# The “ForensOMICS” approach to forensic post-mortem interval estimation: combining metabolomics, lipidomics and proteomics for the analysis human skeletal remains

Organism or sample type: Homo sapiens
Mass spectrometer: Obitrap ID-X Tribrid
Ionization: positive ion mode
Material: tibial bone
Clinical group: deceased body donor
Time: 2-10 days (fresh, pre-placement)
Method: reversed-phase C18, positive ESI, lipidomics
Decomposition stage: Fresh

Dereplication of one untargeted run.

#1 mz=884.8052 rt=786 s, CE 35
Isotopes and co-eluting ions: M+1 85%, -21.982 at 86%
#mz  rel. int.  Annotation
95.0851  12  C7H11+
107.0852  4
109.1007  6  C8H13+
121.1007  5  C9H13+
537.5255  4
563.5394  5  C37H71O3+
599.5022  53  C39H67O4+
601.5179  100  C39H69O4+
603.5336  5  C39H71O4+
627.5334  19  C41H71O4+
ID: Ion C57H106NO5+, likely [M+NH4]+ of C57H102O5; structure open.

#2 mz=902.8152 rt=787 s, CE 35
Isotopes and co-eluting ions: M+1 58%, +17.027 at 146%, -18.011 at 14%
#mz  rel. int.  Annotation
95.0851  7  C7H11+
97.1008  4
109.1007  4  C8H13+
121.1007  6  C9H13+
135.1163  5  C10H15+
265.2520  6  C18H33O+
339.2890  4  C21H39O3+
601.5177  7  C39H69O4+
603.5333  100  C39H71O4+
605.5485  9  C39H73O4+
ID: [M+NH4]+ of TG 54:3, C57H104O6 (rule-based lipid annotation).

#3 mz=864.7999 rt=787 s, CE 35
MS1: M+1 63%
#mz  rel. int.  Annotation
95.0853  15  C7H11+
563.5027  13  C36H67O4+
564.5056  27
565.5180  49  C36H69O4+
566.5214  100
577.5179  42  C37H69O4+
578.5212  88
591.5336  46  C38H71O4+
592.5369  99
606.5527  17
ID: triacylglycerol; TG 51:1; C54H102O6; [M+NH4]+. Sum composition; the individual chains are not resolved.

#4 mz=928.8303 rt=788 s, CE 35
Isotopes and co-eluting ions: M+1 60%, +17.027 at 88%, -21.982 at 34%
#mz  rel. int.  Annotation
95.0852  24  C7H11+
577.5181  21  C37H69O4+
579.5338  100  C37H71O4+
601.5184  24  C39H69O4+
603.5345  22  C39H71O4+
605.5490  37  C39H73O4+
627.5337  100  C41H71O4+
629.5488  69  C41H73O4+
631.5648  40  C41H75O4+
655.5651  82  C43H75O4+
ID: triacylglycerol; TG 56:4; C59H106O6; [M+NH4]+. Only the total of carbons and double bonds is known.

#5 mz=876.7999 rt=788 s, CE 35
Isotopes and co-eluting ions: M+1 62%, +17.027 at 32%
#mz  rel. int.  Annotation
95.0852  8  C7H11+
109.1008  4  C8H13+
121.1008  5  C9H13+
135.1165  5  C10H15+
265.2521  5  C18H33O+
576.5066  5
577.5179  45  C37H69O4+
578.5213  100
603.5335  27  C39H71O4+
604.5370  57
ID: triacylglycerol; TG 52:2; C55H102O6; [M+NH4]+. Only the total of carbons and double bonds is known.

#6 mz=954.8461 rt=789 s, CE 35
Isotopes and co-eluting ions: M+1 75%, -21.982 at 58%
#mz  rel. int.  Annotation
95.0852  13  C7H11+
135.1165  8  C10H15+
203.1789  8  C15H23+
297.2574  12  C22H33+
315.2679  25  C22H35O+
339.2894  9  C21H39O3+
341.3051  11  C21H41O3+
605.5495  100  C39H73O4+
653.5494  77  C43H73O4+
655.5656  78  C43H75O4+
ID: Level 3: TG 58:5 | C61H108O6 | [M+NH4]+.

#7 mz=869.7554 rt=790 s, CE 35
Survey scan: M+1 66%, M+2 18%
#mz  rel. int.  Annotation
95.0853  1  C7H11+
109.1006  1  C8H13+
565.5176  2  C36H69O4+
577.5191  1  C37H69O4+
585.4822  1  C36H66NaO4+
587.5027  1  C38H67O4+
591.5302  2  C36H72NaO4+
599.5010  2  C37H68NaO4+
613.5167  2  C38H70NaO4+
869.7549  100  C54H102NaO6+ (precursor)
ID: Ion C54H102NaO6+, likely [M+Na]+ of C54H102O6; structure open.

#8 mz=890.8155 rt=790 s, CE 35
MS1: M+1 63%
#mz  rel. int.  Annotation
95.0851  9  C7H11+
109.1008  5  C8H13+
121.1008  5  C9H13+
265.2521  6  C18H33O+
577.5181  13  C37H69O4+
589.5179  10  C38H69O4+
591.5334  100  C38H71O4+
603.5336  48  C39H71O4+
605.5493  7  C39H73O4+
617.5493  14  C40H73O4+
ID: triacylglycerol; TG 53:2; C56H104O6; [M+NH4]+.

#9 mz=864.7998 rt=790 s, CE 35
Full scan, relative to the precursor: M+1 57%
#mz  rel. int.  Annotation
564.5052  28
565.5124  49
566.5209  87
567.5241  89
577.5175  23  C37H69O4+
578.5208  72
579.5242  81
592.5365  83
593.5402  100
607.5559  27
ID: triacylglycerol; TG 51:1; C54H102O6; [M+NH4]+.

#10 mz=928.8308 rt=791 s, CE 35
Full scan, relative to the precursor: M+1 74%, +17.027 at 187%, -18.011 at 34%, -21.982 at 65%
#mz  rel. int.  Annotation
95.0853  17  C7H11+
341.3051  13  C21H41O3+
579.5331  57  C37H71O4+
601.5167  32  C39H69O4+
603.5343  28  C39H71O4+
605.5493  100  C39H73O4+
627.5339  68  C41H71O4+
629.5491  71  C41H73O4+
631.5598  22
655.5652  39  C43H75O4+
ID: [M+NH4]+ of TG 56:4, C59H106O6 (rule-based lipid annotation).

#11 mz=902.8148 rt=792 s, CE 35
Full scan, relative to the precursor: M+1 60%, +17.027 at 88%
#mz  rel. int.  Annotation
95.0852  4  C7H11+
109.1008  3
121.1008  3
135.1164  3
265.2521  5  C18H33O+
601.5184  5  C39H69O4+
603.5335  100  C39H71O4+
605.5479  5  C39H73O4+
ID: Level 3: TG 54:3 | C57H104O6 | [M+NH4]+.

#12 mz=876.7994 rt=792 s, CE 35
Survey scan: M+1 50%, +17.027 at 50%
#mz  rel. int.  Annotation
95.0850  5  C7H11+
109.1006  3
265.2519  4
575.5027  4  C37H67O4+
576.5059  4
577.5176  100  C37H69O4+
579.5278  4
603.5334  54  C39H71O4+
ID: Level 3: TG 52:2 | C55H102O6 | [M+NH4]+. Sum composition; the individual chains are not resolved.

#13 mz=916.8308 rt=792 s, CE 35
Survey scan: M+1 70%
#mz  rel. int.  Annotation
95.0851  9  C7H11+
109.1007  5  C8H13+
121.1007  6  C9H13+
135.1163  5  C10H15+
265.2520  5  C18H33O+
601.5180  15  C39H69O4+
603.5334  56  C39H71O4+
615.5341  7  C40H71O4+
617.5492  100  C40H73O4+
619.5646  19  C40H75O4+
ID: Level 3: TG 55:3 | C58H106O6 | [M+NH4]+.

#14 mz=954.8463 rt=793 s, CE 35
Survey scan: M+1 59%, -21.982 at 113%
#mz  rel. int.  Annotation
95.0852  25  C7H11+
109.1010  18  C8H13+
121.1010  17  C9H13+
315.2681  29  C22H35O+
605.5493  68  C39H73O4+
607.5684  25  C42H73NO+•
633.5834  17  C44H75NO+•
653.5486  100  C43H73O4+
655.5648  58  C43H75O4+
782.0557  18
ID: Ion formula C61H112NO6+; adduct and structure open. Likely class: Glycerolipids.

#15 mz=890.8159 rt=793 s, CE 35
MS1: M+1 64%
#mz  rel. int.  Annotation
95.0852  9  C7H11+
109.1008  6  C8H13+
265.2522  5  C18H33O+
577.5181  14  C37H69O4+
589.5184  15  C38H69O4+
591.5339  100  C38H71O4+
593.5492  7  C38H73O4+
603.5341  48  C39H71O4+
605.5496  9  C39H73O4+
617.5496  17  C40H73O4+
ID: triacylglycerol; TG 53:2; C56H104O6; [M+NH4]+.

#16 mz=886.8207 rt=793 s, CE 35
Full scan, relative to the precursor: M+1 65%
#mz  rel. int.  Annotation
95.0851  5  C7H11+
97.1008  12  C7H13+
111.1164  5  C8H15+
307.2992  3
587.5391  81  C39H71O3+
589.5546  100  C39H73O3+
601.5185  24  C39H69O4+
869.7941  4  C57H105O5+ loss of NH3
ID: Tentative composition C57H108NO5+.

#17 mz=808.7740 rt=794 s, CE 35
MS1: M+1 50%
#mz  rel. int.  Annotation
97.1007  8  C7H13+
509.4920  72  C33H65O3+
521.4553  10
523.4713  11  C33H63O4+
535.5078  100  C35H67O3+
537.5234  61  C35H69O3+
549.4864  33
563.5385  99  C37H71O3+
565.5546  6  C37H73O3+
591.5698  13  C39H75O3+
ID: Ion C51H102NO5+, likely [M+NH4]+ of C51H98O5; structure open. Likely class: Glycerolipids.

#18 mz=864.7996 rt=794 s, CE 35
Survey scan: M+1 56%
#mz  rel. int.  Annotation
95.0852  15  C7H11+
563.5026  19  C36H67O4+
564.5055  47
565.5181  46  C36H69O4+
566.5213  93
577.5185  34  C37H69O4+
578.5218  71
591.5343  41  C38H71O4+
592.5373  100
606.5530  22
ID: [M+NH4]+ of TG 51:1, C54H102O6 (rule-based lipid annotation).

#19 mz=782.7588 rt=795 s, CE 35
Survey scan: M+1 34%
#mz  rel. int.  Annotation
232.7423  11
233.8139  12
413.7689  13
495.4390  30
509.4542  17
509.4929  100  C33H65O3+
523.4708  32
537.5233  95  C35H69O3+
565.5544  14  C37H73O3+
684.6444  13
ID: Tentative composition C49H100NO5+.

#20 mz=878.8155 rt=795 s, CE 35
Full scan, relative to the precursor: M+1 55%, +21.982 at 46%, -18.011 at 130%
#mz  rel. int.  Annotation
95.0853  14  C7H11+
109.1009  10  C8H13+
121.1010  7  C9H13+
577.5176  65  C37H69O4+
578.5210  61
579.5283  100
591.5333  11  C38H71O4+
603.5330  9
604.5368  31
605.5453  75
ID: Lipid: TG 52:1 (C55H104O6, [M+NH4]+).

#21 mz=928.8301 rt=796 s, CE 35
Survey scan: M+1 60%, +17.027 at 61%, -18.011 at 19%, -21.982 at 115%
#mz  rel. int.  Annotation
95.0852  13  C7H11+
203.1788  21  C15H23+
287.2355  12  C20H31O+
341.3046  26  C21H41O3+
601.5170  20  C39H69O4+
605.5500  12  C39H73O4+
607.5649  100  C39H75O4+
627.5334  61  C41H71O4+
629.5497  62  C41H73O4+
631.5665  19  C41H75O4+
ID: Ion C59H110NO6+, likely [M+NH4]+ of C59H106O6; structure open. Likely class: Glycerolipids.

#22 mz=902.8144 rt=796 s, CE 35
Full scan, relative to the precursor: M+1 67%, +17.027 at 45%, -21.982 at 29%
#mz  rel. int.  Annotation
95.0851  4  C7H11+
121.1007  3
265.2520  4  C18H33O+
601.5183  6  C39H69O4+
602.5207  3
603.5335  100  C39H71O4+
605.5480  6  C39H73O4+
ID: [M+NH4]+ of TG 54:3, C57H104O6 (rule-based lipid annotation). Sum composition; the individual chains are not resolved.

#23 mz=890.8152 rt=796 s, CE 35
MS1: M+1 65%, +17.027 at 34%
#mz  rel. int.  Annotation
95.0851  11  C7H11+
109.1008  7  C8H13+
121.1008  6  C9H13+
135.1164  7  C10H15+
577.5176  74  C37H69O4+
589.5178  12  C38H69O4+
591.5333  100  C38H71O4+
603.5333  23  C39H71O4+
605.5485  11  C39H73O4+
617.5491  66  C40H73O4+
ID: triacylglycerol; TG 53:2; C56H104O6; [M+NH4]+. Only the total of carbons and double bonds is known.

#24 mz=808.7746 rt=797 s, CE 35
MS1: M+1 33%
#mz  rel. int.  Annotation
315.8187  10
365.2858  9
389.7028  11
509.4916  34  C33H65O3+
535.5081  100  C35H67O3+
537.5233  69  C35H69O3+
549.4872  32
563.5393  84  C37H71O3+
565.5542  17  C37H73O3+
569.0031  10
ID: Ion C51H102NO5+, likely [M+NH4]+ of C51H98O5; structure open. Likely class: Glycerolipids.

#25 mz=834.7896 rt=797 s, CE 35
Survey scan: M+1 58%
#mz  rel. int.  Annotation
89.0594  22
133.0856  27
177.1119  18
535.5084  52  C35H67O3+
537.5236  96  C35H69O3+
561.5231  100  C37H69O3+
563.5390  83  C37H71O3+
575.5015  27
589.5546  36  C39H73O3+
817.5845  13
ID: Ion C53H104NO5+, likely [M+NH4]+ of C53H100O5; structure open.

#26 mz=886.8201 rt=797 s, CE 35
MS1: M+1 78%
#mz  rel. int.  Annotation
95.0851  8  C7H11+
97.1009  8  C7H13+
563.5396  16  C37H71O3+
587.5394  80  C39H71O3+
589.5546  100  C39H73O3+
591.5703  12  C39H75O3+
599.5012  12
601.5179  15  C39H69O4+
613.5554  11  C41H73O3+
627.5328  10
ID: Tentative composition C57H108NO5+.

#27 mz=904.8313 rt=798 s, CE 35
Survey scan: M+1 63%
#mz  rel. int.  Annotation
95.0852  7  C7H11+
97.1008  3
109.1008  4  C8H13+
121.1008  3
135.1165  3
265.2521  4  C18H33O+
577.5181  30  C37H69O4+
603.5341  46  C39H71O4+
605.5496  100  C39H73O4+
631.5654  29  C41H75O4+
ID: [M+NH4]+ of TG 54:2, C57H106O6 (rule-based lipid annotation).

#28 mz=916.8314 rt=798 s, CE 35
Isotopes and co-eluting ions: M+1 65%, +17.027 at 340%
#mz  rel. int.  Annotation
93.0696  4  C7H9+
95.0851  10  C7H11+
109.1009  6  C8H13+
121.1007  5  C9H13+
603.5336  32  C39H71O4+
604.5370  62
616.5351  6
617.5494  41  C40H73O4+
618.5522  100
620.5669  5
ID: Lipid: TG 55:3 (C58H106O6, [M+NH4]+). Only the total of carbons and double bonds is known.

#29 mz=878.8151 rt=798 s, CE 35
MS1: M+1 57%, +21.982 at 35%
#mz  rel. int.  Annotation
95.0852  11  C7H11+
97.1008  5  C7H13+
109.1008  7  C8H13+
123.1164  4
551.5025  13  C35H67O4+
577.5181  89  C37H69O4+
578.5215  5
579.5334  80  C37H71O4+
591.5334  5  C38H71O4+
605.5494  100  C39H73O4+
ID: Level 3: TG 52:1 | C55H104O6 | [M+NH4]+.

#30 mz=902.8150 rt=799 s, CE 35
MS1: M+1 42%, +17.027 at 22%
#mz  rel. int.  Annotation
95.0851  6  C7H11+
109.1008  3
121.1007  4
135.1162  5  C10H15+
265.2522  5  C18H33O+
601.5180  6  C39H69O4+
603.5333  100  C39H71O4+
605.5474  5  C39H73O4+
ID: Level 3: TG 54:3 | C57H104O6 | [M+NH4]+.

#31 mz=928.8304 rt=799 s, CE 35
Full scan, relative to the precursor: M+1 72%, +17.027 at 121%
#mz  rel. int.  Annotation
95.0852  16  C7H11+
203.1784  18  C15H23+
341.3056  17  C24H39N+•
430.7883  14
519.6879  15
607.5645  100  C39H75O4+
627.5324  57  C41H71O4+
629.5493  30  C41H73O4+
631.5703  17
809.1017  16
ID: triacylglycerol; TG 56:4; C59H106O6; [M+NH4]+. Only the total of carbons and double bonds is known.

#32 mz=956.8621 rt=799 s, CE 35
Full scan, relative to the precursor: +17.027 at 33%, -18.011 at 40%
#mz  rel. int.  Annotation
109.1008  5  C8H13+
135.1163  6  C10H15+
601.5178  27  C39H69O4+
603.5341  28  C39H71O4+
629.5491  31  C41H73O4+
631.5650  22  C41H75O4+
657.5807  100  C43H77O4+
659.5966  29  C43H79O4+
685.6115  7  C45H81O4+
939.8350  6  C61H111O6+ loss of NH3
ID: triacylglycerol; TG 58:4; C61H110O6; [M+NH4]+. Sum composition; the individual chains are not resolved.

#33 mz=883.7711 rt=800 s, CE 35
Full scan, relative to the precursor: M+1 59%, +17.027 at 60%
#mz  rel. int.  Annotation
95.0852  1  C7H11+
577.5185  2  C37H69O4+
579.5334  2  C37H71O4+
599.5005  2  C37H68NaO4+
601.5139  1  C37H70NaO4+
605.5482  1
627.5296  2  C39H72NaO4+
644.3512  1
883.7704  100  C55H104NaO6+ (precursor)
ID: Ion C55H104NaO6+, likely [M+Na]+ of C55H104O6; structure open.

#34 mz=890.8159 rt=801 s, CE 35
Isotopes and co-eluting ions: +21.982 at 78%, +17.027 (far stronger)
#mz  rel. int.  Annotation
109.1008  6  C8H13+
239.8246  6
304.1444  6
416.1407  6
457.9577  6
577.5177  46  C37H69O4+
589.5178  15  C38H69O4+
591.5334  100  C38H71O4+
603.5336  34  C39H71O4+
617.5496  35  C40H73O4+
ID: Lipid: TG 53:2 (C56H104O6, [M+NH4]+). Only the total of carbons and double bonds is known.

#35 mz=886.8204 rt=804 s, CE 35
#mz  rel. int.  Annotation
95.0852  9  C7H11+
203.1793  6  C15H23+
315.2682  8  C22H35O+
537.5233  100  C35H69O3+
589.5587  6
601.5127  7
603.5343  21  C39H71O4+
613.5544  44  C41H73O3+
627.5349  18
629.5388  6
ID: Tentative composition C57H108NO5+.

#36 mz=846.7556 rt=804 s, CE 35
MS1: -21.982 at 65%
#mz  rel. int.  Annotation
95.0851  30  C7H11+
109.1008  20  C8H13+
347.4240  21
547.3882  25
547.4706  73  C35H63O4+
549.4863  50  C35H65O4+
573.4869  63  C37H65O4+
575.5024  100  C37H67O4+
593.1857  23
726.9571  22
ID: triacylglycerol; TG 50:3; C53H96O6; [M+NH4]+.

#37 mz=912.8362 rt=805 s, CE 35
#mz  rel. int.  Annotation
315.2677  11  C22H35O+
563.5389  100  C37H71O3+
565.5537  4  C37H73O3+
613.5540  35  C41H73O3+
626.5238  6
627.5256  7
629.5361  4
630.5477  5
653.5486  18
655.5724  5
ID: Ion C59H110NO5+, likely [M+NH4]+ of C59H106O5; structure open.

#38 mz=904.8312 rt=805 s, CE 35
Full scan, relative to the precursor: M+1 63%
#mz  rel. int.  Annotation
95.0851  4  C7H11+
265.2518  4  C18H33O+
577.5179  3
603.5334  58  C39H71O4+
605.5493  100  C39H73O4+
631.5649  4
ID: Level 3: TG 54:2 | C57H106O6 | [M+NH4]+.
